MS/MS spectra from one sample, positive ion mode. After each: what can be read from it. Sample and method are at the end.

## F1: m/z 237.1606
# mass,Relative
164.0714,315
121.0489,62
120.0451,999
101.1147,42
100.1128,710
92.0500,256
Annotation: C13H20N2O2, seen as [M+H]+. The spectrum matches Procaine, CCN(CC)CCOC(=O)c1ccc(N)cc1 (MSI level 2). RT 11.6 min.

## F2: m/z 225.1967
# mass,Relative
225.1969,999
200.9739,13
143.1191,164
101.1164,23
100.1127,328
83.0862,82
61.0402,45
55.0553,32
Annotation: C13H24N2O, seen as [M+H]+; assigned to Dicyclohexylurea, O=C(NC1CCCCC1)NC1CCCCC1. Estimated probability 0.98. RT 11.6 min.
Ranked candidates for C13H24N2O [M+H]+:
- 98% Dicyclohexylurea, O=C(NC1CCCCC1)NC1CCCCC1
- 2% other

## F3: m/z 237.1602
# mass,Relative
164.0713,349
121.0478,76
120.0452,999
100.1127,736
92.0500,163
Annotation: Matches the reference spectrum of Procaine. Formula C13H20N2O2, ion [M+H]+, structure CCN(CC)CCOC(=O)c1ccc(N)cc1. A positional isomer or stereoisomer could give the same spectrum. RT 11.6 min.

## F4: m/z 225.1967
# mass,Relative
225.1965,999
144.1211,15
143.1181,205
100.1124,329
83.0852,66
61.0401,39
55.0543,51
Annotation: C13H24N2O, seen as [M+H]+; assigned to Dicyclohexylurea, O=C(NC1CCCCC1)NC1CCCCC1. Class: Organic carbonic acids and derivatives. Estimated probability 0.98. RT 11.6 min.
Ranked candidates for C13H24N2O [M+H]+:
- 98% Dicyclohexylurea, O=C(NC1CCCCC1)NC1CCCCC1
- 2% other

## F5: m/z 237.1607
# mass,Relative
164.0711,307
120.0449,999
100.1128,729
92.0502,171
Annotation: [M+H]+, C13H20N2O2, CCN(CC)CCOC(=O)c1ccc(N)cc1, Procaine [level 2] A positional isomer or stereoisomer could give the same spectrum. RT 11.6 min.

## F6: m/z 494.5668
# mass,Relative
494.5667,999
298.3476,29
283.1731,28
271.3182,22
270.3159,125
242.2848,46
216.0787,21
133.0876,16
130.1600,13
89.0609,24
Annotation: Composition C34H72N+; not identified further. Class: Organonitrogen compounds. Estimated probability 0.99. RT 11.6 min.

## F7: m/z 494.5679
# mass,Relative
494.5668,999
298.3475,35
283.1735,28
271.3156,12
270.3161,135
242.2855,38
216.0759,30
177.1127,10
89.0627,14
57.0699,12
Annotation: Composition C34H72N+; not identified further. Class: Organonitrogen compounds. Estimated probability 0.99. RT 11.6 min.

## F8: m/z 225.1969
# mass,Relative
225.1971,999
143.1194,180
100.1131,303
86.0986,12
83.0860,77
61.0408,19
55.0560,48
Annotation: C13H24N2O, seen as [M+H]+; assigned to Dicyclohexylurea, O=C(NC1CCCCC1)NC1CCCCC1. Estimated probability 0.98. RT 11.6 min.
Ranked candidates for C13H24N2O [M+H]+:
- 98% Dicyclohexylurea, O=C(NC1CCCCC1)NC1CCCCC1
- 2% other

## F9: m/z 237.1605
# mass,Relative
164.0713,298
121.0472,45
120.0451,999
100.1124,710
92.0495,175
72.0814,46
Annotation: Level 2: Procaine | C13H20N2O2 | [M+H]+ | CCN(CC)CCOC(=O)c1ccc(N)cc1 A positional isomer or stereoisomer could give the same spectrum. RT 11.6 min.

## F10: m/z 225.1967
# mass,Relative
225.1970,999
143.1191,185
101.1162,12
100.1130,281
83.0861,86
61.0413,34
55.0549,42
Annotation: C13H24N2O, seen as [M+H]+; assigned to Dicyclohexylurea, O=C(NC1CCCCC1)NC1CCCCC1. Estimated probability 0.98. RT 11.6 min.
Ranked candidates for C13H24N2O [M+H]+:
- 98% Dicyclohexylurea, O=C(NC1CCCCC1)NC1CCCCC1
- 2% other

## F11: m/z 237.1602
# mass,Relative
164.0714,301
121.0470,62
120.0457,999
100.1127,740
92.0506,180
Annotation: Procaine, C13H20N2O2, [M+H]+, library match (level 2). SMILES c1cc(N)ccc1C(=O)OCCN(CC)CC A positional isomer or stereoisomer could give the same spectrum. RT 11.6 min.

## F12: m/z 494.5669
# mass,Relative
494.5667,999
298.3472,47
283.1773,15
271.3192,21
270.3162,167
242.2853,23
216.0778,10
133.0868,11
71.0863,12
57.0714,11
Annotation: Composition C34H72N+; not identified further. Estimated probability 0.99. RT 11.6 min.

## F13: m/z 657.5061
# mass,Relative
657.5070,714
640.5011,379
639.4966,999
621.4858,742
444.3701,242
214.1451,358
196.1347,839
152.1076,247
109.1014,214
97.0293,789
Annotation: Formula C36H68N2O8 ([M+H]+), rings plus double bonds: 4. No structure assigned. RT 11.6 min.

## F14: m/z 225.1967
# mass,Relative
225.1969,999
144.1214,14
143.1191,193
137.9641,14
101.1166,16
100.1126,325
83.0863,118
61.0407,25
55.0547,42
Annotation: C13H24N2O, seen as [M+H]+; assigned to Dicyclohexylurea, O=C(NC1CCCCC1)NC1CCCCC1. Estimated probability 0.98. RT 11.6 min.
Ranked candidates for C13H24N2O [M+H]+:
- 98% Dicyclohexylurea, O=C(NC1CCCCC1)NC1CCCCC1
- 2% other

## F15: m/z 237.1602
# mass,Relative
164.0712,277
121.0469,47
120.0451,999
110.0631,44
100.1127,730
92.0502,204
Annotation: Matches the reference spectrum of Procaine. Formula C13H20N2O2, ion [M+H]+, structure CCN(CC)CCOC(=O)c1ccc(N)cc1. Isomers are not excluded. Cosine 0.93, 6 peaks. RT 11.7 min.

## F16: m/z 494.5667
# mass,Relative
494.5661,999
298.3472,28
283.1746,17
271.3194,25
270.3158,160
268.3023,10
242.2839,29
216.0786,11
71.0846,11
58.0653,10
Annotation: Composition C34H72N+; not identified further. Estimated probability 0.99. RT 11.7 min.

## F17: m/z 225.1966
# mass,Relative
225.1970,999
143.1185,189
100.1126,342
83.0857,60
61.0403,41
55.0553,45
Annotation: C13H24N2O, seen as [M+H]+; assigned to Dicyclohexylurea, O=C(NC1CCCCC1)NC1CCCCC1. Estimated probability 0.99. RT 11.7 min.
Ranked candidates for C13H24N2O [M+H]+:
- 99% Dicyclohexylurea, O=C(NC1CCCCC1)NC1CCCCC1
- 1% other

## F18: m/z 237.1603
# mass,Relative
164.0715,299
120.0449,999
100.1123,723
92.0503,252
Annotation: Neutral formula C13H20N2O2 ([M+H]+); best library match Procaine, SMILES CCN(CC)CCOC(=O)c1ccc(N)cc1. Isomers are not excluded. RT 11.7 min.

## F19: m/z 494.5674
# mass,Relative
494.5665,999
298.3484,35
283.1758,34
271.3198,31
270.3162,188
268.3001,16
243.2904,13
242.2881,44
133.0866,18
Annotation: Composition C34H72N+; not identified further. Estimated probability 0.99. RT 11.7 min.

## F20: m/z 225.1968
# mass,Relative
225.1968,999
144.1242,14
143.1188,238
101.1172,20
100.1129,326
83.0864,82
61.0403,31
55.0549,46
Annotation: C13H24N2O, seen as [M+H]+; assigned to Dicyclohexylurea, O=C(NC1CCCCC1)NC1CCCCC1. Class: Organic carbonic acids and derivatives. Estimated probability 0.98. RT 11.7 min.
Ranked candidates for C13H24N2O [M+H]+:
- 98% Dicyclohexylurea, O=C(NC1CCCCC1)NC1CCCCC1
- 2% other

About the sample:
Organism: Streptomyces sp. BRA-346
Instrument: ESI-qQTOF Impact II
Study design: Streptomyces sp. BRA-346 was cultured in A1 medium with or without chemical elicitors to induce epoxyketone peptide production. Crude ethyl acetate extracts and 50% methanol C8 fractions were compared by UPLC-MS/MS and molecular networking.
Treatment: ampicillin
Dose: 100 ug/ml
Medium: A1 medium
Project: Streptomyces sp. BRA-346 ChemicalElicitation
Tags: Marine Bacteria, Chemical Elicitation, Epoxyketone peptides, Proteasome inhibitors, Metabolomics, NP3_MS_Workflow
